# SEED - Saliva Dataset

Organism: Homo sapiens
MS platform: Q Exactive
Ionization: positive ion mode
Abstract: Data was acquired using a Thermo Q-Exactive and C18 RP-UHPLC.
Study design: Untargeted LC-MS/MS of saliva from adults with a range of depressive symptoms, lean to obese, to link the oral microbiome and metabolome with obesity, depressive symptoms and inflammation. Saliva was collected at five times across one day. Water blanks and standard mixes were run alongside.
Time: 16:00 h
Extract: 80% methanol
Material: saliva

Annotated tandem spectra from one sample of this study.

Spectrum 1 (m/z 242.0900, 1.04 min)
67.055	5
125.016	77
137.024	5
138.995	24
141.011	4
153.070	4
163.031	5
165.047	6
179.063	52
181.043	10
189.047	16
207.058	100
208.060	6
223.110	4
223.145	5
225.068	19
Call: No confident match or formula.

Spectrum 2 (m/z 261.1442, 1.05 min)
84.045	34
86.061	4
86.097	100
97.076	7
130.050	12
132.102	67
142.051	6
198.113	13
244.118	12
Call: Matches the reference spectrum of gamma-Glutamylleucine. Formula C11H20N2O5, ion [M+H]+, structure CC(C)CC(NC(=O)CCC(N)C(=O)O)C(=O)O. No standard was run, so an isomer is possible. Compound class: Organic acids and derivatives > Carboxylic acids and derivatives.
Peak assignments: 84.045: C4H6NO+; 86.061: C4H8NO+; 86.097: C5H12N+; 130.050: C5H8NO3+; 132.102: C6H14NO2+; 142.051: C6H8NO3+; 198.113: C10H16NO3+; 244.118: C11H18NO5+

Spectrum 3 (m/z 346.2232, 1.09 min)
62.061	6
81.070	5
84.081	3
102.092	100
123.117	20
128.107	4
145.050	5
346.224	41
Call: The ion is C17H32NO6+. (p = 0.99).
Peak assignments: 62.061: C2H8NO+; 81.070: C6H9+; 102.092: C5H12NO+; 123.117: C9H15+; 128.107: C7H14NO+; 145.050: C6H9O4+; 346.224: C17H32NO6+ precursor

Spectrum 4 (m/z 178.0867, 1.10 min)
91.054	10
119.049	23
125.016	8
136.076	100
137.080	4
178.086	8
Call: The ion is C10H12NO2+. (p = 1.00).
Peak assignments: 91.054: C7H7+; 119.049: C8H7O+; 136.076: C8H10NO+; 178.086: C10H12NO2+ precursor

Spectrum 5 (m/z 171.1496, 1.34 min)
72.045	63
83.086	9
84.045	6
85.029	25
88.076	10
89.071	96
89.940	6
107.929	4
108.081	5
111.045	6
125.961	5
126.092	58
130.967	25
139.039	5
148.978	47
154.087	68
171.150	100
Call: Likely formula C9H18N2O ([M+H]+, ion C9H19N2O+). (p = 0.98).
Peak assignments: 72.045: C3H6NO+; 83.086: C6H11+; 84.045: C4H6NO+; 88.076: C4H10NO+; 89.071: C3H9N2O+; 108.081: C7H10N+; 126.092: C7H12NO+; 171.150: C9H19N2O+ precursor

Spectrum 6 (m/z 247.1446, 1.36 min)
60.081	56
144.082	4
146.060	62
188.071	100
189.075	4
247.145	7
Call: C14H18N2O2, seen as [M+H]+. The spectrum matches Hypaphorine, C[N+](C)(C)C(Cc1c[nH]c2ccccc12)C(=O)[O-] (MSI level 2). Stereochemistry is not determined. Class: Organic acids and derivatives / Carboxylic acids and derivatives.
Peak assignments: 60.081: C3H10N+ protonated trimethylamine; 144.082: C10H10N+; 146.060: C9H8NO+; 188.071: C11H10NO2+; 247.145: C14H19N2O2+ precursor

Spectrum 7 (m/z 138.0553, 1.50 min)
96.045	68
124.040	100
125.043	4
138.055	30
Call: The ion is C7H8NO2+. Likely class: Pyridines and derivatives. (p = 1.00).
Peak assignments: 96.045: C5H6NO+; 124.040: C6H6NO2+; 138.055: C7H8NO2+ precursor

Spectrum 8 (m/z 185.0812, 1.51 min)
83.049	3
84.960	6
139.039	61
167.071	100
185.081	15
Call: Likely formula C9H12O4 ([M+H]+, ion C9H13O4+). (p = 0.99).
Candidates for C9H12O4 [M+H]+, with the chance of each: 3-hydroxy-2-(3-hydroxypropyl)-6-methylpyran-4-one, Cc1cc(=O)c(O)c(CCCO)o1, p=0.11; 3-hydroxy-2-(2-hydroxypropyl)-6-methylpyran-4-one, Cc1cc(=O)c(O)c(CC(C)O)o1, p=0.11; Cc1cc(O)c(CC(C)O)c(=O)o1 (in silico), p=0.06; not listed, p=0.72
Peak assignments: 139.039: C7H7O3+; 167.071: C9H11O3+; 185.081: C9H13O4+ precursor

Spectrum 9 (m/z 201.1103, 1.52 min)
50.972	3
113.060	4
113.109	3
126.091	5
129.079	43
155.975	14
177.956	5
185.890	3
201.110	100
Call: Unknown.

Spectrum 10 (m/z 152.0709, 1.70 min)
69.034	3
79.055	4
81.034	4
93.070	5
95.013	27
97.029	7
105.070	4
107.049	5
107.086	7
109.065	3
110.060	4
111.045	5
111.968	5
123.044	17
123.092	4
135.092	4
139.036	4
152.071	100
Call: The ion is C8H10NO2+. (p = 1.00).
Peak assignments: 69.034: C4H5O+; 79.055: C6H7+; 81.034: C5H5O+; 93.070: C7H9+; 95.013: C5H3O2+; 97.029: C5H5O2+; 107.049: C7H7O+; 109.065: C7H9O+; 110.060: C6H8NO+; 111.045: C6H7O2+; 123.044: C7H7O2+; 152.071: C8H10NO2+ precursor

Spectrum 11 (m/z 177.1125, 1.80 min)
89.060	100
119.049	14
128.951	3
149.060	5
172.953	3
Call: The ion is C8H17O4+. (p = 1.00).
Peak assignments: 89.060: C4H9O2+

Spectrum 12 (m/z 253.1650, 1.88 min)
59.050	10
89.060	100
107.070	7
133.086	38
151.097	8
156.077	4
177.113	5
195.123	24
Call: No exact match. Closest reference: Tetraethyleneglycol monobutyl ether, CCCCOCCOCCOCCOCCO ([M+H]+ 251.1853), shifted by +1.9793 (+O -CH2). Likely C11H24O6, observed as [M+H]+. The scaffold is a hypothesis.
Peak assignments: 59.050: C3H7O+; 89.060: C4H9O2+; 107.070: C4H11O3+; 133.086: C6H13O3+; 151.097: C6H15O4+; 177.113: C8H17O4+; 195.123: C8H19O5+

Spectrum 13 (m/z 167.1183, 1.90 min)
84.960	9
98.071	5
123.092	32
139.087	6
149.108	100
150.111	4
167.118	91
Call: Likely formula C9H14N2O ([M+H]+, ion C9H15N2O+). (p = 0.85).
Peak assignments: 123.092: C7H11N2+; 139.087: C7H11N2O+; 149.108: C9H13N2+; 167.118: C9H15N2O+ precursor

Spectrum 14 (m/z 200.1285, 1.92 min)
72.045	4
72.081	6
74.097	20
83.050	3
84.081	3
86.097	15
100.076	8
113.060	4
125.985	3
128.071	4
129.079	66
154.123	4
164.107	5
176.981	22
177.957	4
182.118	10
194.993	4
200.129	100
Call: The ion is C10H18NO3+. (p = 0.96).
Peak assignments: 72.045: C3H6NO+; 72.081: C4H10N+; 74.097: C4H12N+; 83.050: C5H7O+; 84.081: C5H10N+; 86.097: C5H12N+; 100.076: C5H10NO+; 113.060: C6H9O2+; 128.071: C6H10NO2+; 154.123: C9H16NO+; 164.107: C10H14NO+; 182.118: C10H16NO2+; 200.129: C10H18NO3+ precursor

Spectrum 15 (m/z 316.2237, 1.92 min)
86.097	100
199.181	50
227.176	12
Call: Likely formula C15H29N3O4 ([M+H]+, ion C15H30N3O4+). Likely class: Polypeptides. (p = 1.00).
Candidates for C15H29N3O4 [M+H]+, with the chance of each: Ile-Ile-Ala, CCC(C)C(N)C(=O)NC(C(=O)NC(C)C(=O)O)C(C)CC, p=0.09; Leu-Leu-Ala, CC(C)CC(N)C(=O)NC(CC(C)C)C(=O)NC(C)C(=O)O, p=0.06; Ile-Leu-Ala, CCC(C)C(N)C(=O)NC(CC(C)C)C(=O)NC(C)C(=O)O, p=0.06; Leu-Ile-Ala, CCC(C)C(NC(=O)C(N)CC(C)C)C(=O)NC(C)C(=O)O, p=0.05; not listed, p=0.74
Peak assignments: 86.097: C5H12N+; 199.181: C11H23N2O+; 227.176: C12H23N2O2+

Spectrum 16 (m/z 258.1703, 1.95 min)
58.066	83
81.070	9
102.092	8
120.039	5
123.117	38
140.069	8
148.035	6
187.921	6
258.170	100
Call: Likely formula C13H23NO4 ([M+H]+, ion C13H24NO4+). (p = 0.97).
Candidates for C13H23NO4 [M+H]+, with the chance of each: 4-oxo-4-(2,2,6,6-tetramethylpiperidin-4-yl)oxybutanoic acid, CC1(C)CC(OC(=O)CCC(=O)O)CC(C)(C)N1, p=0.39; COC(=O)CC(=O)OC1CC(C)(C)NC(C)(C)C1, p=0.07; not listed, p=0.54
Peak assignments: 58.066: C3H8N+; 81.070: C6H9+; 102.092: C5H12NO+; 123.117: C9H15+; 258.170: C13H24NO4+ precursor

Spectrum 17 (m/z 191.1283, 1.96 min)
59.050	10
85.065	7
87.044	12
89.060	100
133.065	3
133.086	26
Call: The ion is C9H19O4+. (p = 1.00).
Candidates for C9H18O4 [M+H]+, with the chance of each: 2-[2-(2-prop-1-en-2-yloxyethoxy)ethoxy]ethanol, C=C(C)OCCOCCOCCO, p=0.14; 2,2-dimethyl-1,3,6,9-tetraoxacycloundecane, CC1(C)OCCOCCOCCO1, p=0.12; 2-methyl-1,4,7,10-tetraoxacyclododecane, CC1COCCOCCOCCO1, p=0.04; not listed, p=0.70
Peak assignments: 59.050: C3H7O+; 85.065: C5H9O+; 87.044: C4H7O2+; 89.060: C4H9O2+; 133.086: C6H13O3+

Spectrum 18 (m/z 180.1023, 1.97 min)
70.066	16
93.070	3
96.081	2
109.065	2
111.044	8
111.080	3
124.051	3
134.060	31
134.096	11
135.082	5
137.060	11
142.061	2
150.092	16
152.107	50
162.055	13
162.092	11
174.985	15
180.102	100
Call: Likely formula C10H13NO2 ([M+H]+, ion C10H14NO2+). (p = 0.74).
Peak assignments: 70.066: C4H8N+; 93.070: C7H9+; 96.081: C6H10N+; 109.065: C7H9O+; 111.044: C6H7O2+; 111.080: C7H11O+; 134.060: C8H8NO+; 134.096: C9H12N+; 135.082: C9H11O+; 137.060: C8H9O2+; 150.092: C9H12NO+; 152.107: C9H14NO+; 162.092: C10H12NO+; 180.102: C10H14NO2+ precursor

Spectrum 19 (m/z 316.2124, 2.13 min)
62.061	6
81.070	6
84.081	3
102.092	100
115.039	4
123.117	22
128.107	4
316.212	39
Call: Likely formula C16H29NO5 ([M+H]+, ion C16H30NO5+). Likely class: Fatty Acyls. (p = 0.91).
Candidates for C16H29NO5 [M+H]+, with the chance of each: COC(=O)CCC(=O)OCCN1C(C)(C)CC(O)CC1(C)C, p=0.11; CC1(C)CC(OC(=O)CCCC(=O)O)CC(C)(C)N1CCO (in silico), p=0.03; COC(=O)CCC(=O)OC1CC(C)(C)N(CCO)C(C)(C)C1 (in silico), p=0.03; not listed, p=0.83
Peak assignments: 62.061: C2H8NO+; 81.070: C6H9+; 102.092: C5H12NO+; 115.039: C5H7O3+; 123.117: C9H15+; 316.212: C16H30NO5+ precursor

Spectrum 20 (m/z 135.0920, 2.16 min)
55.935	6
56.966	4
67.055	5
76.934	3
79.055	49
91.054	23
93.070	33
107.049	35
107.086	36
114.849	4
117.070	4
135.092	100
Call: The ion is C8H11N2+. (p = 0.95).
Peak assignments: 67.055: C5H7+; 79.055: C6H7+; 91.054: C7H7+; 93.070: C7H9+; 135.092: C8H11N2+ precursor
